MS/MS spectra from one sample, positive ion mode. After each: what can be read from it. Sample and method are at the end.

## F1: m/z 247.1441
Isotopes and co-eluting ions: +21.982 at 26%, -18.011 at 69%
60.081|31.59 C3H10N+
70.029|5.09 C3H4NO+
72.082|4.79 C4H10N+
86.097|26.66 C5H12N+
88.040|6.41 C3H6NO2+
120.081|5.25 C8H10N+
132.102|24.33 C6H14NO2+
141.105|4.98
146.060|41.55 C9H8NO+
187.109|6.01
188.071|100.00 C11H10NO2+
201.124|29.00
212.093|6.01
229.120|4.83
Annotation: The ion is C14H19N2O2+. RT 290 s. Energy setting: 32.

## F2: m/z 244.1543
71.983|3.74
83.049|10.83 C5H7O+
85.029|100.00 C4H5O2+
109.027|3.41
185.047|6.29
185.081|44.87 C9H13O4+
226.069|8.61
244.155|56.40 C12H22NO4+ precursor
Annotation: The ion is C12H22NO4+. RT 283 s. Energy setting: 32.

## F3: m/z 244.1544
60.081|3.07 C3H10N+
61.016|2.16
83.049|22.75 C5H7O+
85.028|100.00 C4H5O2+
101.060|7.79 C5H9O2+
124.037|2.99
143.032|2.19
144.103|2.99 C7H14NO2+
185.048|2.39
185.081|58.66 C9H13O4+
185.908|2.32
226.069|26.47
229.930|2.67
244.155|66.87 C12H22NO4+ precursor
Annotation: C12H22NO4, seen as [M]+: CAR 5:1. (acylcarnitine). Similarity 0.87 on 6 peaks. RT 289 s. Energy setting: 32.

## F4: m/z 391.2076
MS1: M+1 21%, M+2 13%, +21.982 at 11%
112.112|17.65 C7H14N+
116.071|21.06 C5H10NO2+
142.087|17.11 C7H12NO2+
149.024|22.44 C8H5O3+
152.107|17.29 C9H14NO+
164.107|25.24 C10H14NO+
212.128|35.18 C11H18NO3+
230.139|57.81 C11H20NO4+
248.149|23.13 C11H22NO5+
255.170|66.26 C13H23N2O3+
307.165|86.33 C16H23N2O4+
337.175|38.84 C17H25N2O5+
355.186|100.00 C17H27N2O6+
373.197|42.87 C17H29N2O7+
Annotation: Likely formula C17H30N2O8 ([M+H]+, ion C17H31N2O8+). Likely class: Carboxylic acids and derivatives. RT 290 s. Energy setting: 32.
Possible structures for C17H30N2O8 [M+H]+ (probability): CC(C)CC(NCC(=O)C(O)C(O)C(O)CO)C(=O)N1CCCC1C(=O)O (in silico), p=0.15; other, p=0.85

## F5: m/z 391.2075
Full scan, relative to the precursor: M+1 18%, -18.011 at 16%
112.112|17.99 C7H14N+
116.071|22.40 C5H10NO2+
149.024|35.67 C8H5O3+
152.107|20.68 C9H14NO+
164.108|24.38 C10H14NO+
212.129|41.67 C11H18NO3+
230.139|61.72 C11H20NO4+
248.149|18.23 C11H22NO5+
255.170|80.91 C13H23N2O3+
295.164|21.90
307.165|90.23 C16H23N2O4+
337.176|40.23 C17H25N2O5+
355.186|100.00 C17H27N2O6+
373.197|47.49 C17H29N2O7+
Annotation: Likely formula C17H30N2O8 ([M+H]+, ion C17H31N2O8+). Likely class: Carboxylic acids and derivatives. RT 285 s. Energy setting: 32.
Possible structures for C17H30N2O8 [M+H]+ (probability): CC(C)CC(NCC(=O)C(O)C(O)C(O)CO)C(=O)N1CCCC1C(=O)O (in silico), p=0.15; other, p=0.85

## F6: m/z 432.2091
72.081|15.36 C4H10N+
84.081|20.90 C5H10N+
86.097|86.38 C5H12N+
87.055|22.66 C3H7N2O+
110.072|9.29 C5H8N3+
124.040|13.77 C6H6NO2+
129.103|37.74 C6H13N2O+
170.045|22.96 C7H8NO4+
183.113|10.23 C9H15N2O2+
187.072|32.98 C7H11N2O4+
201.124|100.00 C9H17N2O3+
204.098|53.76 C7H14N3O4+
229.118|30.37 C10H17N2O4+
344.144|17.64
Annotation: Likely formula C17H29N5O8 ([M+H]+, ion C17H30N5O8+). RT 288 s. Energy setting: 32.

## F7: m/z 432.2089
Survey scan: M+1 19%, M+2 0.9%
86.096|27.88 C5H12N+
87.055|26.34 C3H7N2O+
88.039|8.06 C3H6NO2+
124.040|13.79 C6H6NO2+
141.102|9.19 C7H13N2O+
145.061|10.52 C5H9N2O3+
170.045|25.05 C7H8NO4+
183.112|8.07 C9H15N2O2+
187.071|35.96 C7H11N2O4+
201.124|100.00 C9H17N2O3+
204.098|59.72 C7H14N3O4+
229.119|33.23 C10H17N2O4+
343.162|8.25 C14H23N4O6+
344.145|17.96 C14H22N3O7+
Annotation: Likely formula C17H29N5O8 ([M+H]+, ion C17H30N5O8+). RT 283 s. Energy setting: 32.

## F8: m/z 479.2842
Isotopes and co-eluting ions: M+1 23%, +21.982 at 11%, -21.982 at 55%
72.081|2.27
84.044|2.47
84.081|3.73
86.096|3.59
110.072|10.00 C5H8N3+
129.103|3.61
138.053|16.05 C5H9NNaO2+
154.084|8.50 C6H13NNaO2+
156.077|2.52
201.123|2.16
251.137|100.00 C11H20N2NaO3+
Annotation: The ion is C22H40N4NaO6+. Likely class: Carboxylic acids and derivatives. RT 282 s. Energy setting: 32.

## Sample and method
Species: Homo sapiens
Instrument: Thermo Q Exactive HF-X Orbitrap
Material: seminal plasma
Clinical group: low semen quality
Birth outcome: Not-live birth
Sample: chromatography: Reversed phase; Acquity UPLC HSS T3 C18 (100 x 2.1mm, 1.8um); seminal quality: LSQ
Project: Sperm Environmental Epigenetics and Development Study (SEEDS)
